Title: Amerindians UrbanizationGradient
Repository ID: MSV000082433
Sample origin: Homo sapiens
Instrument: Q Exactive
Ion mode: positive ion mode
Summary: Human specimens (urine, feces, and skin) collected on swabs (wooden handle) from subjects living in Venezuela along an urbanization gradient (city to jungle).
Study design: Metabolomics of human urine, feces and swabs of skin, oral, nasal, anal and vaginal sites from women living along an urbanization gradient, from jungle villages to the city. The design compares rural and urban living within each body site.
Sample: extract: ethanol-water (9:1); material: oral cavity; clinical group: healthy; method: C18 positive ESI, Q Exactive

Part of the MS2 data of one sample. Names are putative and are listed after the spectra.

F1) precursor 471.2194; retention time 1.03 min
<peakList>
  <Peak mz="70.0656" intensity="0.04" assignment="C4H8N+"/>
  <Peak mz="84.0446" intensity="0.09" assignment="C4H6NO+"/>
  <Peak mz="86.0966" intensity="1.00" assignment="C5H12N+"/>
  <Peak mz="87.0555" intensity="0.08" assignment="C3H7N2O+"/>
  <Peak mz="133.0609" intensity="0.43" assignment="C4H9N2O3+"/>
  <Peak mz="140.0683" intensity="0.28"/>
  <Peak mz="226.0825" intensity="0.07" assignment="C9H12N3O4+"/>
  <Peak mz="246.1453" intensity="0.08" assignment="C10H20N3O4+"/>
  <Peak mz="294.1449" intensity="0.07" assignment="C14H20N3O4+"/>
  <Peak mz="311.1713" intensity="0.09"/>
  <Peak mz="339.1673" intensity="0.07" assignment="C15H23N4O5+"/>
  <Peak mz="391.1631" intensity="0.04" assignment="C18H23N4O6+ (loss of CH8N2O2)"/>
</peakList>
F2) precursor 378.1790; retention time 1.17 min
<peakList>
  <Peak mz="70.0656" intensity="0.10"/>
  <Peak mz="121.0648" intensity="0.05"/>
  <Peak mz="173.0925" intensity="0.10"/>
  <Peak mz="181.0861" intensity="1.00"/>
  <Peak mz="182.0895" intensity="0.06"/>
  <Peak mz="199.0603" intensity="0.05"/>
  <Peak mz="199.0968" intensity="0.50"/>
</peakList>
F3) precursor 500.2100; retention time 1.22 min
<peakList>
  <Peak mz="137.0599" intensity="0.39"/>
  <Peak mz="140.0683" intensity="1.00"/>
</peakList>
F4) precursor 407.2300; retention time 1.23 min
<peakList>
  <Peak mz="70.0655" intensity="0.93" assignment="C4H8N+"/>
  <Peak mz="86.0967" intensity="0.12" assignment="C5H12N+"/>
  <Peak mz="98.0602" intensity="0.48" assignment="C5H8NO+"/>
  <Peak mz="116.0708" intensity="0.20" assignment="C5H10NO2+"/>
  <Peak mz="126.0550" intensity="0.54" assignment="C6H8NO2+"/>
  <Peak mz="167.1181" intensity="0.10" assignment="C9H15N2O+"/>
  <Peak mz="195.1131" intensity="0.27" assignment="C10H15N2O2+"/>
  <Peak mz="213.1237" intensity="1.00" assignment="C10H17N2O3+"/>
  <Peak mz="225.1099" intensity="0.10"/>
  <Peak mz="310.1759" intensity="0.49" assignment="C15H24N3O4+ (loss of C5H7NO)"/>
  <Peak mz="407.2295" intensity="0.52" assignment="C20H31N4O5+ precursor"/>
</peakList>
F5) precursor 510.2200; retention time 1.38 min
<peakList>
  <Peak mz="73.0288" intensity="0.07" assignment="C3H5O2+"/>
  <Peak mz="85.0287" intensity="0.09" assignment="C4H5O2+"/>
  <Peak mz="97.0284" intensity="0.10" assignment="C5H5O2+"/>
  <Peak mz="115.0390" intensity="0.06" assignment="C5H7O3+"/>
  <Peak mz="127.0393" intensity="0.06" assignment="C6H7O3+"/>
  <Peak mz="133.0497" intensity="0.06" assignment="C5H9O4+"/>
  <Peak mz="145.0500" intensity="0.05" assignment="C6H9O4+"/>
  <Peak mz="181.0862" intensity="1.00" assignment="C10H13O3+"/>
  <Peak mz="199.0967" intensity="0.75" assignment="C10H15O4+"/>
</peakList>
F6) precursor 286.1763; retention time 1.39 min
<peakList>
  <Peak mz="70.0655" intensity="0.79" assignment="C4H8N+"/>
  <Peak mz="86.0966" intensity="0.11" assignment="C5H12N+"/>
  <Peak mz="97.0285" intensity="0.06" assignment="C5H5O2+"/>
  <Peak mz="127.0867" intensity="1.00" assignment="C6H11N2O+"/>
  <Peak mz="155.0817" intensity="0.58" assignment="C7H11N2O2+"/>
  <Peak mz="181.0859" intensity="0.07" assignment="C10H13O3+"/>
  <Peak mz="185.0486" intensity="0.07"/>
  <Peak mz="217.0167" intensity="0.10"/>
  <Peak mz="229.0394" intensity="0.07"/>
  <Peak mz="229.1549" intensity="0.18" assignment="C11H21N2O3+ (loss of C2H3NO)"/>
  <Peak mz="233.0808" intensity="0.06"/>
  <Peak mz="239.0598" intensity="0.13"/>
  <Peak mz="241.0745" intensity="0.20"/>
  <Peak mz="253.0866" intensity="0.07"/>
  <Peak mz="257.0695" intensity="0.16"/>
  <Peak mz="258.0724" intensity="0.06"/>
  <Peak mz="259.0862" intensity="0.12"/>
  <Peak mz="286.1725" intensity="0.15"/>
</peakList>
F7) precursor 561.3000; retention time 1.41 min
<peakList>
  <Peak mz="70.0655" intensity="0.74" assignment="C4H8N+"/>
  <Peak mz="98.0602" intensity="0.20" assignment="C5H8NO+"/>
  <Peak mz="116.0707" intensity="0.09" assignment="C5H10NO2+"/>
  <Peak mz="126.0549" intensity="0.38" assignment="C6H8NO2+"/>
  <Peak mz="127.0867" intensity="0.59" assignment="C6H11N2O+"/>
  <Peak mz="155.0816" intensity="1.00" assignment="C7H11N2O2+"/>
  <Peak mz="167.1185" intensity="0.14" assignment="C9H15N2O+"/>
  <Peak mz="195.1127" intensity="0.26" assignment="C10H15N2O2+"/>
  <Peak mz="213.1237" intensity="0.74" assignment="C10H17N2O3+"/>
  <Peak mz="252.1341" intensity="0.39" assignment="C12H18N3O3+"/>
  <Peak mz="310.1758" intensity="0.61" assignment="C15H24N3O4+"/>
  <Peak mz="349.1881" intensity="0.33" assignment="C17H25N4O4+"/>
  <Peak mz="407.2289" intensity="0.83" assignment="C20H31N4O5+"/>
  <Peak mz="561.3041" intensity="0.04" assignment="C27H41N6O7+ precursor"/>
</peakList>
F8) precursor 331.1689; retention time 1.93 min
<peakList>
  <Peak mz="69.0703" intensity="0.05" assignment="C5H9+"/>
  <Peak mz="76.0219" intensity="0.12" assignment="C2H6NS+"/>
  <Peak mz="93.0701" intensity="0.34" assignment="C7H9+"/>
  <Peak mz="95.0857" intensity="0.18" assignment="C7H11+"/>
  <Peak mz="97.0650" intensity="0.06" assignment="C6H9O+"/>
  <Peak mz="107.0857" intensity="0.40" assignment="C8H11+"/>
  <Peak mz="109.1014" intensity="0.09" assignment="C8H13+"/>
  <Peak mz="116.0167" intensity="0.26" assignment="C4H6NOS+"/>
  <Peak mz="135.1170" intensity="1.00" assignment="C10H15+"/>
  <Peak mz="136.1203" intensity="0.04"/>
  <Peak mz="144.0117" intensity="0.22" assignment="C5H6NO2S+"/>
  <Peak mz="153.1277" intensity="0.19" assignment="C10H17O+"/>
  <Peak mz="162.0223" intensity="0.72" assignment="C5H8NO3S+"/>
  <Peak mz="179.0488" intensity="0.14"/>
</peakList>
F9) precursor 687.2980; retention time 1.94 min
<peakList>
  <Peak mz="86.0967" intensity="0.17" assignment="C5H12N+"/>
  <Peak mz="133.0610" intensity="0.20" assignment="C4H9N2O3+"/>
  <Peak mz="136.0759" intensity="1.00" assignment="C8H10NO+"/>
  <Peak mz="231.0616" intensity="0.04"/>
  <Peak mz="233.0923" intensity="0.06" assignment="C12H13N2O3+"/>
  <Peak mz="248.0883" intensity="0.08" assignment="C8H14N3O6+"/>
  <Peak mz="249.1601" intensity="0.41" assignment="C14H21N2O2+"/>
  <Peak mz="251.1027" intensity="0.07" assignment="C12H15N2O4+"/>
  <Peak mz="277.1547" intensity="0.23" assignment="C15H21N2O3+"/>
  <Peak mz="279.0974" intensity="0.12" assignment="C13H15N2O5+"/>
  <Peak mz="411.1516" intensity="0.08" assignment="C17H23N4O8+"/>
</peakList>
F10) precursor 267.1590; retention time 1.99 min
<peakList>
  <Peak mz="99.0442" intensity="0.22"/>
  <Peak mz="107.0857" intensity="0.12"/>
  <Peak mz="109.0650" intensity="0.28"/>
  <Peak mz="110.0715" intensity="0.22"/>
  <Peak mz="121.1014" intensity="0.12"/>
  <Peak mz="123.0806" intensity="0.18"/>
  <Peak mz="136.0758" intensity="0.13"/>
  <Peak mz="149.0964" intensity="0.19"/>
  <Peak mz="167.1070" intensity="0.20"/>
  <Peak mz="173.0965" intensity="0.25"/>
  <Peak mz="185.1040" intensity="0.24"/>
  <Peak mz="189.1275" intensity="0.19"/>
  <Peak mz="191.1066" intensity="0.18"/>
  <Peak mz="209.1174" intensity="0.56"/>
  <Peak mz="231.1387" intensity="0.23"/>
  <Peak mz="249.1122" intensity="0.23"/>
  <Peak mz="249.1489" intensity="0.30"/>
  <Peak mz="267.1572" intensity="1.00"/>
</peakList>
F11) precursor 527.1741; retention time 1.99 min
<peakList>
  <Peak mz="70.0656" intensity="0.09" assignment="C4H8N+"/>
  <Peak mz="140.0684" intensity="0.21"/>
  <Peak mz="185.0422" intensity="0.06"/>
  <Peak mz="185.0806" intensity="0.04"/>
  <Peak mz="220.0711" intensity="0.12" assignment="C10H10N3O3+"/>
  <Peak mz="221.0789" intensity="0.04"/>
  <Peak mz="265.1407" intensity="0.03"/>
  <Peak mz="267.0871" intensity="0.02"/>
  <Peak mz="267.1205" intensity="0.09"/>
  <Peak mz="269.1361" intensity="0.04"/>
  <Peak mz="281.1361" intensity="0.03"/>
  <Peak mz="283.1157" intensity="0.07"/>
  <Peak mz="283.1518" intensity="0.26"/>
  <Peak mz="329.0851" intensity="0.12"/>
  <Peak mz="383.1313" intensity="0.05"/>
  <Peak mz="465.1736" intensity="0.09"/>
  <Peak mz="467.1524" intensity="0.05" assignment="C22H19F2N7O3+•"/>
  <Peak mz="527.1743" intensity="1.00" assignment="C24H22F3N8O3+ precursor"/>
</peakList>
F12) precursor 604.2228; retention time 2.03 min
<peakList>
  <Peak mz="70.0656" intensity="0.06"/>
  <Peak mz="155.0706" intensity="0.05" assignment="C8H11O3+"/>
  <Peak mz="167.0706" intensity="0.13" assignment="C9H11O3+"/>
  <Peak mz="177.0549" intensity="0.09" assignment="C10H9O3+"/>
  <Peak mz="181.0498" intensity="1.00" assignment="C9H9O4+"/>
  <Peak mz="191.0703" intensity="0.07" assignment="C11H11O3+"/>
  <Peak mz="199.0603" intensity="0.08" assignment="C9H11O5+"/>
  <Peak mz="209.0811" intensity="0.12" assignment="C11H13O4+"/>
  <Peak mz="227.0917" intensity="0.06" assignment="C11H15O5+"/>
  <Peak mz="325.0921" intensity="0.08" assignment="C15H17O8+"/>
  <Peak mz="343.1019" intensity="0.04" assignment="C15H19O9+"/>
</peakList>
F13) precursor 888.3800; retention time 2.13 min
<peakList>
  <Peak mz="60.0450" intensity="0.16" assignment="C2H6NO+"/>
  <Peak mz="86.0967" intensity="0.17" assignment="C5H12N+"/>
  <Peak mz="87.0555" intensity="0.06" assignment="C3H7N2O+"/>
  <Peak mz="133.0609" intensity="0.11" assignment="C4H9N2O3+"/>
  <Peak mz="136.0759" intensity="0.82" assignment="C8H10NO+"/>
  <Peak mz="157.0613" intensity="0.09" assignment="C6H9N2O3+"/>
  <Peak mz="174.0879" intensity="0.06" assignment="C6H12N3O3+"/>
  <Peak mz="185.0559" intensity="0.12" assignment="C7H9N2O4+"/>
  <Peak mz="202.0824" intensity="1.00" assignment="C7H12N3O4+"/>
  <Peak mz="229.1551" intensity="0.09" assignment="C11H21N2O3+"/>
  <Peak mz="248.0884" intensity="0.07"/>
  <Peak mz="249.1601" intensity="0.16" assignment="C14H21N2O2+"/>
  <Peak mz="277.1542" intensity="0.05" assignment="C15H21N2O3+"/>
  <Peak mz="279.0973" intensity="0.06" assignment="C13H15N2O5+"/>
  <Peak mz="320.1241" intensity="0.11"/>
  <Peak mz="365.1463" intensity="0.40"/>
  <Peak mz="411.1516" intensity="0.06"/>
  <Peak mz="478.2304" intensity="0.08"/>
</peakList>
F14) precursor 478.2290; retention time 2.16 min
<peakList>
  <Peak mz="69.0339" intensity="0.34" assignment="C4H5O+"/>
  <Peak mz="85.0287" intensity="0.31" assignment="C4H5O2+"/>
  <Peak mz="87.0443" intensity="0.45" assignment="C4H7O2+"/>
  <Peak mz="97.0286" intensity="0.60" assignment="C5H5O2+"/>
  <Peak mz="107.0493" intensity="0.72" assignment="C7H7O+"/>
  <Peak mz="115.0392" intensity="1.00" assignment="C5H7O3+"/>
  <Peak mz="127.0391" intensity="0.09" assignment="C6H7O3+"/>
  <Peak mz="133.0497" intensity="0.78" assignment="C5H9O4+"/>
  <Peak mz="145.0498" intensity="0.13" assignment="C6H9O4+"/>
  <Peak mz="149.0600" intensity="0.33" assignment="C9H9O2+"/>
  <Peak mz="149.0964" intensity="0.37" assignment="C10H13O+"/>
  <Peak mz="150.0763" intensity="0.17" assignment="C5H12NO4+"/>
  <Peak mz="173.0601" intensity="0.10" assignment="C11H9O2+"/>
  <Peak mz="173.0964" intensity="0.18" assignment="C12H13O+"/>
  <Peak mz="191.1070" intensity="0.13" assignment="C12H15O2+"/>
  <Peak mz="203.0705" intensity="0.15" assignment="C12H11O3+"/>
  <Peak mz="215.1071" intensity="0.10" assignment="C14H15O2+"/>
  <Peak mz="245.1174" intensity="0.12" assignment="C15H17O3+"/>
</peakList>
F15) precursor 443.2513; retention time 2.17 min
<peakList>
  <Peak mz="70.0656" intensity="0.65" assignment="C4H8N+"/>
  <Peak mz="72.0812" intensity="0.04" assignment="C4H10N+"/>
  <Peak mz="187.1080" intensity="0.14" assignment="C8H15N2O3+"/>
  <Peak mz="229.1551" intensity="1.00" assignment="C11H21N2O3+"/>
  <Peak mz="230.1587" intensity="0.04"/>
</peakList>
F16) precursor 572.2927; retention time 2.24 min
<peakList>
  <Peak mz="70.0655" intensity="0.59" assignment="C4H8N+"/>
  <Peak mz="72.0811" intensity="0.16" assignment="C4H10N+"/>
  <Peak mz="181.0495" intensity="0.43" assignment="C9H9O4+"/>
  <Peak mz="182.0532" intensity="0.07"/>
  <Peak mz="227.0666" intensity="0.07" assignment="C9H11N2O5+"/>
  <Peak mz="229.1550" intensity="1.00" assignment="C11H21N2O3+"/>
  <Peak mz="245.0769" intensity="0.10" assignment="C9H13N2O6+"/>
</peakList>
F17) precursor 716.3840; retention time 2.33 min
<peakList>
  <Peak mz="70.0655" intensity="1.00" assignment="C4H8N+"/>
  <Peak mz="86.0966" intensity="0.80" assignment="C5H12N+"/>
  <Peak mz="157.0974" intensity="0.29" assignment="C7H13N2O2+"/>
  <Peak mz="167.0817" intensity="0.79" assignment="C8H11N2O2+"/>
  <Peak mz="171.0766" intensity="0.07" assignment="C7H11N2O3+"/>
  <Peak mz="185.0922" intensity="0.47" assignment="C8H13N2O3+"/>
  <Peak mz="199.0715" intensity="0.10" assignment="C8H11N2O4+"/>
  <Peak mz="199.1806" intensity="0.13" assignment="C11H23N2O+"/>
  <Peak mz="280.1653" intensity="0.39" assignment="C14H22N3O3+"/>
  <Peak mz="298.1758" intensity="0.27" assignment="C14H24N3O4+"/>
  <Peak mz="365.1461" intensity="0.17"/>
  <Peak mz="383.1569" intensity="0.12"/>
  <Peak mz="383.2650" intensity="0.10"/>
  <Peak mz="411.2605" intensity="0.08"/>
  <Peak mz="478.2300" intensity="0.08"/>
  <Peak mz="496.2404" intensity="0.15"/>
  <Peak mz="500.3082" intensity="0.14"/>
  <Peak mz="514.2512" intensity="0.08" assignment="C22H36N5O9+"/>
</peakList>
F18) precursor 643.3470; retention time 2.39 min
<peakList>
  <Peak mz="70.0655" intensity="1.00" assignment="C4H8N+"/>
  <Peak mz="98.0602" intensity="0.07" assignment="C5H8NO+"/>
  <Peak mz="126.0550" intensity="0.08" assignment="C6H8NO2+"/>
  <Peak mz="127.0867" intensity="0.06" assignment="C6H11N2O+"/>
  <Peak mz="136.0758" intensity="0.50" assignment="C8H10NO+"/>
  <Peak mz="155.0817" intensity="0.14" assignment="C7H11N2O2+"/>
  <Peak mz="229.1549" intensity="0.30" assignment="C11H21N2O3+"/>
  <Peak mz="233.1287" intensity="0.31" assignment="C13H17N2O2+"/>
  <Peak mz="252.1343" intensity="0.05" assignment="C12H18N3O3+"/>
  <Peak mz="261.1233" intensity="0.17" assignment="C14H17N2O3+"/>
  <Peak mz="286.1761" intensity="0.07" assignment="C13H24N3O4+"/>
  <Peak mz="383.2297" intensity="0.14" assignment="C18H31N4O5+"/>
  <Peak mz="415.1973" intensity="0.05" assignment="C21H27N4O5+"/>
  <Peak mz="480.2822" intensity="0.15" assignment="C23H38N5O6+"/>
  <Peak mz="643.3461" intensity="0.08" assignment="C32H47N6O8+ precursor"/>
</peakList>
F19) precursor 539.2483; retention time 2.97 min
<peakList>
  <Peak mz="70.0655" intensity="1.00" assignment="C4H8N+"/>
  <Peak mz="120.0809" intensity="0.14" assignment="C8H10N+"/>
  <Peak mz="231.1133" intensity="0.07" assignment="C13H15N2O2+"/>
  <Peak mz="249.1236" intensity="0.12" assignment="C13H17N2O3+"/>
  <Peak mz="263.1390" intensity="0.97" assignment="C14H19N2O3+"/>
</peakList>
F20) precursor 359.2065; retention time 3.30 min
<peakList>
  <Peak mz="55.0548" intensity="0.36" assignment="C4H7+"/>
  <Peak mz="69.0703" intensity="0.52" assignment="C5H9+"/>
  <Peak mz="79.0545" intensity="0.26" assignment="C6H7+"/>
  <Peak mz="83.0857" intensity="1.00" assignment="C6H11+"/>
  <Peak mz="93.0700" intensity="0.19" assignment="C7H9+"/>
  <Peak mz="97.0649" intensity="0.24" assignment="C6H9O+"/>
  <Peak mz="97.1013" intensity="0.46" assignment="C7H13+"/>
  <Peak mz="99.0442" intensity="0.21" assignment="C5H7O2+"/>
  <Peak mz="107.0856" intensity="0.24" assignment="C8H11+"/>
  <Peak mz="111.0805" intensity="0.50" assignment="C7H11O+"/>
  <Peak mz="125.0597" intensity="0.22" assignment="C7H9O2+"/>
  <Peak mz="125.0962" intensity="0.46"/>
  <Peak mz="129.0911" intensity="0.21" assignment="C7H13O2+"/>
  <Peak mz="143.0704" intensity="0.81" assignment="C7H11O3+"/>
  <Peak mz="161.0812" intensity="0.24" assignment="C7H13O4+"/>
  <Peak mz="175.0967" intensity="0.32" assignment="C8H15O4+"/>
  <Peak mz="231.1225" intensity="0.31" assignment="C11H19O5+"/>
  <Peak mz="359.2064" intensity="0.40" assignment="C18H31O7+ precursor"/>
</peakList>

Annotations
F1 (471.2194): Ion C19H31N6O8+, likely [M+H]+ of C19H30N6O8; structure open. Likely class: Polypeptides.
Chance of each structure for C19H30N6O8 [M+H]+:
  CC(C)CC(NC(=O)C(CC(N)=O)NC(=O)C1CCC(=O)N1)C(=O)NC(CC(N)=O)C(=O)O (in silico), p=20%
  something else, p=80%
F2 (378.1790): Unassigned.
F3 (500.2100): Not annotated.
F4 (407.2300): Ion C20H31N4O5+, likely [M+H]+ of C20H30N4O5; structure open.
Chance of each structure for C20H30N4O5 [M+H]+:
  O=C(O)C1CCCN1C(=O)C1CCCN1C(=O)C1CCCN1C(=O)C1CCCN1 (in silico), p=22%
  O=C(OC(=O)C1CCCN1C(=O)C1CCCN1)C1CCCN1C(=O)C1CCCN1, p=4%
  something else, p=74%
F5 (510.2200): Ion C21H36NO13+, likely [M+NH4]+ of C21H32O13; structure open.
F6 (286.1763): Ion C13H24N3O4+, likely [M+H]+ of C13H23N3O4; structure open. Likely class: Polypeptides.
F7 (561.3000): Ion C27H41N6O7+, likely [M+H]+ of C27H40N6O7; structure open. Likely class: Polypeptides.
Chance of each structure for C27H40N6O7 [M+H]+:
  NCC(=O)N1CCCC1C(=O)N1CCCC1C(=O)N1CCCC1C(=O)N1CCCC1C(=O)N1CCCC1C(=O)O, p=47%
  O=C(NCC(=O)N1CCCC1C(=O)N1CCCC1C(=O)N1CCCC1C(=O)N1CCCC1C(=O)O)C1CCCN1 (in silico), p=3%
  something else, p=50%
F8 (331.1689): Composition C15H27N2O4S+; not identified further. Likely class: Carboxylic acids and derivatives.
F9 (687.2980): Ion C32H43N6O11+, likely [M+H]+ of C32H42N6O11; structure open.
Chance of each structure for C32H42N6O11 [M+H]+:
  CC(C)CC(NC(=O)C(N)Cc1ccc(O)cc1)C(=O)NC(Cc1ccc(O)cc1)C(=O)NC(CC(=O)O)C(=O)NC(CC(N)=O)C(=O)O, p=30%
  CCC(C)C(NC(=O)C(N)Cc1ccc(O)cc1)C(=O)NC(Cc1ccc(O)cc1)C(=O)NC(CC(=O)O)C(=O)NC(CC(N)=O)C(=O)O (in silico), p=5%
  something else, p=65%
F10 (267.1590): Unknown.
F11 (527.1741): The ion is best explained as C24H22F3N8O3+.
F12 (604.2228): Ion C26H38NO15+, likely [M+NH4]+ of C26H34O15; structure open. Likely class: Tannins.
Chance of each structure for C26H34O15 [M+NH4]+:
  COc1cc(C(=O)OCC2OC(OC(CO)C(O)c3cc(OC)c(O)c(OC)c3)C(O)C(O)C2O)cc(OC)c1O, p=45%
  COc1cc(C(=O)OCC2OC(Oc3c(OC)cc(C(O)C(O)CO)cc3OC)C(O)C(O)C2O)cc(OC)c1O (in silico), p=10%
  something else, p=45%
F13 (888.3800): Ion C39H54N9O15+, likely [M+H]+ of C39H53N9O15; structure open. Likely class: Peptidomimetics.
F14 (478.2290): Composition C21H36NO11+; not identified further. Likely class: Fatty Acyls.
F15 (443.2513): Ion C20H35N4O7+, likely [M+H]+ of C20H34N4O7; structure open.
Chance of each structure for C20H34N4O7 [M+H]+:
  CC(C)CC(NC(=O)C1CCCN1C(=O)C(NC(=O)C(N)CC(=O)O)C(C)C)C(=O)O (in silico), p=7%
  CCC(C)C(NC(=O)C1CCCN1C(=O)C(NC(=O)C(N)CC(=O)O)C(C)C)C(=O)O (in silico), p=4%
  something else, p=89%
F16 (572.2927): Composition C25H42N5O10+; not identified further. Likely class: Carboxylic acids and derivatives.
F17 (716.3840): Ion C31H54N7O12+, likely [M+H]+ of C31H53N7O12; structure open. Likely class: Polypeptides.
F18 (643.3470): Ion C32H47N6O8+, likely [M+H]+ of C32H46N6O8; structure open. Likely class: Polypeptides.
Chance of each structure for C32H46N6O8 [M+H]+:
  CCC(C)C(NC(=O)C1CCCN1C(=O)CNC(=O)C1CCCN1C(=O)C1CCCN1C(=O)C(N)Cc1ccc(O)cc1)C(=O)O (in silico), p=9%
  CC(C)CC(NC(=O)C1CCCN1C(=O)CNC(=O)C1CCCN1C(=O)C1CCCN1C(=O)C(N)Cc1ccc(O)cc1)C(=O)O (in silico), p=7%
  something else, p=84%
F19 (539.2483): Composition C28H35N4O7+; not identified further. Likely class: Polypeptides.
F20 (359.2065): Best ion formula, uncertain: C18H31O7+.
